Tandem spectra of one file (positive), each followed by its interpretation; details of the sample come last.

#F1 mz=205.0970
205.0975 460 C11H13N2O2+ precursor
188.0706 63 C11H10NO2+ loss of NH3
187.1116 35
187.0879 55 C11H11N2O+ loss of H2O
177.1025 122 C10H13N2O+ loss of CO
176.0711 38
160.0756 999 C10H10NO+ loss of CH3NO
159.1171 56
158.0600 435 C10H8NO+ loss of CH5NO
145.1012 52
132.0809 104 C9H10N+ loss of C2H3NO2
132.0443 64 C8H6NO+ loss of C3H7NO
130.0652 164 C9H8N+ loss of C2H5NO2
127.0390 37
119.0854 30
111.0444 50 C6H7O2+ loss of C5H6N2
109.0286 37
99.0445 45 C5H7O2+
97.0288 36
85.0289 49 C4H5O2+
Result: Ion formula C11H13N2O2+; adduct and structure open. Class: Indoles and derivatives. Eluted at 83 s.

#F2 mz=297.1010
297.1019 659 C12H17N4O3S+ precursor
279.1348 57
269.1063 178 C11H17N4O2S+ loss of CO
247.1051 30
205.1448 52 C11H17N4+ loss of CO3S
188.1190 55 C11H14N3+
182.0788 37
123.0795 31
122.0714 999 C6H8N3+
81.0453 54 C4H5N2+
Result: Ion formula C12H17N4O3S+; adduct and structure open. Class: Diazines. Eluted at 84 s.

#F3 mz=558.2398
394.1691 51
350.1444 114 C14H24NO9+
332.1329 293
296.1125 58 C14H18NO6+
290.1241 76 C12H20NO7+
272.1134 55 C12H18NO6+
270.0976 91 C12H16NO6+
254.1023 43 C12H16NO5+
210.0760 59 C10H12NO4+
204.0865 999 C8H14NO5+
192.0656 67 C10H10NO3+
186.0761 659 C8H12NO4+
168.0661 247 C8H10NO3+
159.0651 117 C7H11O4+
144.0656 446 C6H10NO3+
138.0549 496 C7H8NO2+
127.0392 64 C6H7O3+
126.0551 660 C6H8NO2+
111.0443 82 C6H7O2+
109.0287 56 C6H5O2+
99.0444 77 C5H7O2+
98.0604 121 C5H8NO+
97.0287 80 C5H5O2+
96.0447 83 C5H6NO+
87.0445 84 C4H7O2+
85.0290 65 C4H5O2+
84.0448 122 C4H6NO+
81.0340 62 C5H5O+
Result: C22H40NO15+; most likely C22H39NO15 as [M+H]+. No structure assigned. Class: Organooxygen compounds. Eluted at 85 s.

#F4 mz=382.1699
364.1471 66
218.1018 49
204.0866 630 C8H14NO5+
190.1074 55 C8H16NO4+
188.1280 124 C9H18NO3+
188.0925 41 C8H14NO4+
186.0761 460 C8H12NO4+
174.1125 39
170.0808 45 C8H12NO3+
168.0655 332 C8H10NO3+
144.0656 448 C6H10NO3+
141.0551 36
138.0549 999 C7H8NO2+
129.0545 36
128.0707 66 C6H10NO2+
127.0388 51 C6H7O3+
126.0551 699 C6H8NO2+
111.0442 117 C6H7O2+
109.0287 44 C6H5O2+
108.0444 48 C6H6NO+
100.0760 38
99.0444 36
98.0605 92 C5H8NO+
97.0289 75 C5H5O2+
96.0447 125 C5H6NO+
85.0290 61 C4H5O2+
84.0450 195 C4H6NO+
83.0497 76 C5H7O+
Result: C15H28NO10+; most likely C15H27NO10 as [M+H]+. No structure assigned. Class: Organooxygen compounds. Eluted at 89 s.

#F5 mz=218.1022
200.0934 105
194.9731 53
186.0761 62 C8H12NO4+ loss of CH4O
182.0812 224 C9H12NO3+ loss of 2 H2O
168.0656 314 C8H10NO3+ loss of CH6O2
159.0650 85 C7H11O4+ loss of C2H5NO
158.0810 229 C7H12NO3+ loss of C2H4O2
150.0549 130 C8H8NO2+ loss of CH8O3
144.0656 60 C6H10NO3+ loss of C3H6O2
141.0548 135 C7H9O3+ loss of C2H7NO2
140.0705 303 C7H10NO2+ loss of C2H6O3
138.0549 460 C7H8NO2+ loss of C2H8O3
126.0551 902 C6H8NO2+ loss of C3H8O3
122.0603 73 C7H8NO+ loss of C2H8O4
116.0704 52 C5H10NO2+
112.0761 64 C6H10NO+
111.0443 90 C6H7O2+
110.0603 73 C6H8NO+
109.0288 127 C6H5O2+
108.0448 123 C6H6NO+
99.0445 999 C5H7O2+
98.0604 225 C5H8NO+
96.0448 91 C5H6NO+
86.0606 50 C4H8NO+
85.0290 83 C4H5O2+
84.0450 551 C4H6NO+
83.0497 73 C5H7O+
81.0339 63 C5H5O+
Result: Ion formula C9H16NO5+; adduct and structure open. Eluted at 90 s.

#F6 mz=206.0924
206.0928 999 C10H12N3O2+ precursor
191.0934 13
189.0656 42 C10H9N2O2+ loss of NH3
188.1049 41
188.0820 38 C10H10N3O+ loss of H2O
178.1223 13
178.0979 114 C9H12N3O+ loss of CO
174.1129 15
164.0707 16 C9H10NO2+ loss of CH2N2
163.0993 22
162.0908 13
161.0704 38 C9H9N2O+ loss of CH3NO
160.1115 65
160.0753 17
146.0959 22
146.0811 14
146.0708 13 C8H8N3+ loss of C2H4O2
146.0601 16 C9H8NO+ loss of CH4N2O
136.0869 222 C7H10N3+ loss of C3H2O2
132.1019 21
128.0707 19 C6H10NO2+ loss of C4H2N2
125.0836 20
119.0606 278 C7H7N2+ loss of C3H5NO2
113.0601 18 C6H9O2+ loss of C4H3N3
98.0605 16 C5H8NO+
94.0655 42 C6H8N+
88.0761 41
86.0606 16 C4H8NO+
Result: Ion formula C10H12N3O2+; adduct and structure open. Eluted at 107 s.

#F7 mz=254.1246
254.1237 410 C10H16N5O3+ precursor
237.1226 50
237.0988 370 C10H13N4O3+ loss of NH3
236.1401 54
236.1037 36
236.0912 34
223.0824 95 C9H11N4O3+ loss of CH5N
212.1034 64 C9H14N3O3+ loss of CH2N2
209.1281 78
209.0923 76
198.0872 999 C8H12N3O3+ loss of C2H4N2
193.0719 52 C8H9N4O2+ loss of C2H7NO
192.1024 32
154.0611 46 C6H8N3O2+
138.0914 105 C8H12NO+
127.0391 97 C6H7O3+
113.0711 85 C5H9N2O+
Result: Best ion formula, uncertain: C10H16N5O3+. Eluted at 107 s.

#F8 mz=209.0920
209.0919 999 C10H13N2O3+ precursor
192.1009 61
192.0648 157
191.1185 71
191.0810 382 C10H11N2O2+ loss of H2O
181.0972 45 C9H13N2O2+ loss of CO
174.0550 116 C10H8NO2+ loss of H2O + NH3
167.0812 63 C8H11N2O2+ loss of C2H2O
164.0706 144 C9H10NO2+ loss of CH3NO
163.1114 67
163.0863 75 C9H11N2O+ loss of CH2O2
150.0551 90 C8H8NO2+ loss of C2H5NO
149.0971 90
149.0706 40 C8H9N2O+ loss of C2H4O2
146.0600 167 C9H8NO+ loss of CH5NO2
145.0757 59 C9H9N2+ loss of CH2O2 + H2O
139.0866 44 C7H11N2O+ loss of C3H2O2
136.0758 112 C8H10NO+ from *CC(=O)c1ccccc1N
135.0802 51
122.0600 41 C7H8NO+ from *C(=O)c1ccccc1N
121.1013 55
121.0650 55 C8H9O+ loss of C2H4N2O2
120.0444 47 C7H6NO+ from *C(=O)c1ccccc1N
118.0652 47 C8H8N+ loss of C2H5NO3
107.0858 59 C8H11+
95.0494 37 C6H7O+
94.0656 235 C6H8N+ from *c1ccccc1N
93.0704 59 C7H9+
Result: [M+H]+ of C10H12N2O3: Kynurenine, Nc1ccccc1C(=O)CC(N)C(=O)O. Eluted at 110 s.
Ranked candidates for C10H12N2O3 [M+H]+: 0.97 Kynurenine, Nc1ccccc1C(=O)CC(N)C(=O)O; 0.03 not listed

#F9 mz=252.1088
252.1087 636 C10H14N5O3+ precursor
235.1078 65
234.1467 57
234.1265 30
234.1137 46
220.0828 999 C9H10N5O2+ loss of CH4O
207.1132 51
193.0969 70
192.0879 113 C8H10N5O+ loss of C2H4O2
Result: Ion formula C10H14N5O3+; adduct and structure open. Eluted at 111 s.

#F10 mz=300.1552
300.1535 190 C13H22N3O5+ precursor
282.1744 45
282.1418 69
255.1332 37
209.0920 611 C10H13N2O3+ loss of C3H9NO2
197.0924 125 C9H13N2O3+
191.0814 81 C10H11N2O2+
178.0496 230
167.0815 999 C8H11N2O2+
166.0864 46 C9H12NO2+
155.0814 102 C7H11N2O2+
149.0708 87 C8H9N2O+
140.0706 45 C7H10NO2+
138.0554 33
137.0708 30
136.0393 363 C7H6NO2+
128.0708 30
124.0760 58 C7H10NO+
112.0759 73 C6H10NO+
110.0604 56 C6H8NO+
88.0399 41 C3H6NO2+
84.0815 32
Result: Best ion formula, uncertain: C13H22N3O5+. Eluted at 117 s.

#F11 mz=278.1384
278.1405 999 C15H20NO4+ precursor
261.1247 28
261.0877 24
260.1293 61 C15H18NO3+ loss of H2O
260.1028 38
246.1334 21
242.1183 19 C15H16NO2+ loss of 2 H2O
233.0912 29
232.1348 23
228.1232 22 C11H18NO4+ loss of C4H2
218.1190 17 C13H16NO2+ loss of C2H4O2
217.0969 16
216.1385 20 C14H18NO+ loss of CH2O3
216.1030 16 C13H14NO2+ loss of C2H6O2
168.0652 29 C8H10NO3+
162.0913 16 C10H12NO+
136.0757 16 C8H10NO+
129.0544 16 C6H9O3+
128.0709 20 C6H10NO2+
126.0550 61 C6H8NO2+
125.0600 27 C7H9O2+
118.0864 16 C5H12NO2+
111.0445 26 C6H7O2+
110.0601 24 C6H8NO+
100.0762 19 C5H10NO+
85.0290 22 C4H5O2+
84.0448 24 C4H6NO+
83.0496 32 C5H7O+
Result: Ion formula C15H20NO4+; adduct and structure open. Eluted at 117 s.

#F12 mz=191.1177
191.1179 310 C11H15N2O+ precursor
173.1077 51
173.0710 97
160.0755 999 C10H10NO+ loss of CH5N
148.0756 33 C9H10NO+ loss of C2H5N
145.0759 90
132.0807 126 C9H10N+ loss of C2H5NO
132.0443 54 C8H6NO+ loss of C3H9N
130.0651 171 C9H8N+ loss of C2H7NO
118.0652 34 C8H8N+ loss of C3H7NO
Result: Level 2: alline | C11H14N2O | [M+H]+ | CN1CCC2(O)c3ccccc3NC12. Class: Indoles and derivatives. Eluted at 123 s.

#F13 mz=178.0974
178.0966 273 C9H12N3O+ precursor
161.0694 120
136.0869 999 C7H10N3+ loss of C2H2O
119.0606 813 C7H7N2+ loss of C2H5NO
94.0656 130 C6H8N+ loss of C3H4N2O
Result: C9H12N3O+; most likely C9H11N3O as [M+H]+. No structure assigned. Eluted at 126 s.

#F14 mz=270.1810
270.1812 999 C13H24N3O3+ precursor
253.1546 413 C13H21N2O3+ loss of NH3
253.1142 13
252.1606 29
252.1333 24
238.1210 21
225.1596 257 C12H21N2O2+ loss of CH3NO
225.1236 16
224.1761 64 C12H22N3O+ loss of CH2O2
219.0809 13
212.1287 13
207.1493 83 C12H19N2O+ loss of CH5NO2
193.0976 18 C10H13N2O2+ loss of C3H11NO
192.1131 13
179.1543 48 C11H19N2+ loss of C2H5NO3
178.0978 13
166.1226 49 C10H16NO+
124.0871 51 C6H10N3+
Result: Ion formula C13H24N3O3+; adduct and structure open. Eluted at 126 s.

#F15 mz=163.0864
163.0863 383 C9H11N2O+ precursor
145.0760 999 C9H9N2+ loss of H2O
Result: Ion formula C9H11N2O+; adduct and structure open. May be an in-source fragment. Eluted at 127 s.

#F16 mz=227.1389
227.1391 999 C11H19N2O3+ precursor
209.1637 59
209.1305 85
209.0927 41
195.1113 34
192.0644 36
185.0925 38 C8H13N2O3+ loss of C3H6
182.1169 57
182.0813 89 C9H12NO3+ loss of C2H7N
181.1328 38
168.0654 44 C8H10NO3+ loss of C3H9N
167.1179 46 C9H15N2O+ loss of C2H4O2
167.0699 54 C9H11O3+ loss of C2H8N2
149.1325 143
149.0596 43 C9H9O2+ loss of C2H10N2O
140.0702 35 C7H10NO2+ loss of C4H9NO
138.0916 41 C8H12NO+ loss of C3H7NO2
130.0863 194 C6H12NO2+ loss of C5H7NO
126.0551 68 C6H8NO2+
123.0805 37
121.1012 34
121.0647 38 C8H9O+
112.1122 36 C7H14N+
111.0558 43 C5H7N2O+
109.0652 44 C7H9O+
107.0860 44 C8H11+
93.0704 41 C7H9+
86.0970 48 C5H12N+
Result: C11H19N2O3+; most likely C11H18N2O3 as [M+H]+. No structure assigned. Eluted at 129 s.

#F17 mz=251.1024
251.1029 579 C12H15N2O4+ precursor
234.1120 39
233.1304 139
233.0933 156 C12H13N2O3+ loss of H2O
219.0775 34
205.0972 49 C11H13N2O2+ loss of CH2O2
191.0817 59 C10H11N2O2+ loss of C2H4O2
162.0549 47 C9H8NO2+ loss of C3H7NO2
146.0600 999 C9H8NO+
145.1008 36
138.0550 65 C7H8NO2+
88.0398 244 C3H6NO2+
Result: C12H15N2O4+; most likely C12H14N2O4 as [M+H]+. No structure assigned. Eluted at 131 s.
Ranked candidates for C12H14N2O4 [M+H]+: 0.10 COC(=O)C(N)CC1(O)C(=O)Nc2ccccc21 (in silico); 0.90 not listed

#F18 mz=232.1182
232.1171 999 C10H18NO5+ precursor
214.1055 104
200.0917 80 C9H14NO4+ loss of CH4O
196.0961 103
188.0697 163
182.0807 101 C9H12NO3+ loss of CH6O2
173.0824 104
172.0397 89
158.0811 75 C7H12NO3+ loss of C3H6O2
154.0863 110 C8H12NO2+ loss of C2H6O3
145.0759 86
140.0705 440 C7H10NO2+ loss of C3H8O3
138.0550 233 C7H8NO2+ loss of C3H10O3
136.0618 399
128.0707 283 C6H10NO2+
126.0549 203 C6H8NO2+
116.0711 138 C5H10NO2+
113.0601 95 C6H9O2+
112.0758 164 C6H10NO+
111.0443 288 C6H7O2+
110.0604 117 C6H8NO+
102.0553 317 C4H8NO2+
98.0605 292 C5H8NO+
97.0653 314 C6H9O+
87.0447 80 C4H7O2+
85.0290 754 C4H5O2+
84.0450 192 C4H6NO+
83.0497 151 C5H7O+
Result: Ion formula C10H18NO5+; adduct and structure open. Eluted at 131 s.

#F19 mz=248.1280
248.1292 999 C14H18NO3+ precursor
233.1044 11 C13H15NO3+•
231.1416 24
231.0761 22
230.1181 73 C14H16NO2+ loss of H2O
230.0939 26 C14H14O3+•
224.9276 38
220.1335 12 C13H18NO2+ loss of CO
204.1389 18 C13H18NO+ loss of CO2
203.0809 29
202.1215 25
189.0661 14
188.1073 15 C12H14NO+ loss of C2H4O2
188.0704 12 C11H10NO2+ loss of C3H8O
184.1124 12 C13H14N+ loss of CH2O2 + H2O
176.1071 12 C11H14NO+ loss of C3H4O2
162.0909 41 C10H12NO+ loss of C4H6O2
160.0755 13 C10H10NO+ loss of C4H8O2
156.0656 12 C7H10NO3+ loss of C7H8
146.0963 11 C10H12N+
136.0618 12
128.0707 13 C6H10NO2+
115.0755 12 C6H11O2+
111.0443 14 C6H7O2+
98.0603 13 C5H8NO+
88.0761 18 C4H10NO+
84.0448 13 C4H6NO+
83.0496 16 C5H7O+
Result: Ion formula C14H18NO3+; adduct and structure open. Eluted at 134 s.

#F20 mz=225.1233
225.1236 999 C11H17N2O3+ precursor
208.0945 37
207.1136 223 C11H15N2O2+ loss of H2O
194.1048 31 C10H14N2O2+•
193.0969 53 C10H13N2O2+ loss of CH4O
189.1029 36 C11H13N2O+ loss of 2 H2O
183.1130 44 C9H15N2O2+ loss of C2H2O
180.1009 44
180.0649 25
179.1191 43 C10H15N2O+ loss of CH2O2
179.1035 29
179.0824 37 C9H11N2O2+ loss of C2H6O
166.0866 27 C9H12NO2+ loss of C2H5NO
165.1021 43 C9H13N2O+ loss of C2H4O2
165.0908 31 C10H13O2+ loss of CH4N2O
163.1231 30 C10H15N2+ loss of CH2O3
161.1076 24
161.0957 32
147.0806 25 C10H11O+ loss of CH6N2O2
137.0961 25 C9H13O+ loss of C2H4N2O2
136.0759 23 C8H10NO+ loss of C3H7NO2
135.0806 24
123.0807 28
119.0857 36 C9H11+
112.0761 58 C6H10NO+
107.0855 22 C8H11+
105.0701 24 C8H9+
95.0495 21 C6H7O+
Result: Ion formula C11H17N2O3+; adduct and structure open. Eluted at 135 s.

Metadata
Source given for the study: environmental samples
Instrument: Q Exactive
Preparation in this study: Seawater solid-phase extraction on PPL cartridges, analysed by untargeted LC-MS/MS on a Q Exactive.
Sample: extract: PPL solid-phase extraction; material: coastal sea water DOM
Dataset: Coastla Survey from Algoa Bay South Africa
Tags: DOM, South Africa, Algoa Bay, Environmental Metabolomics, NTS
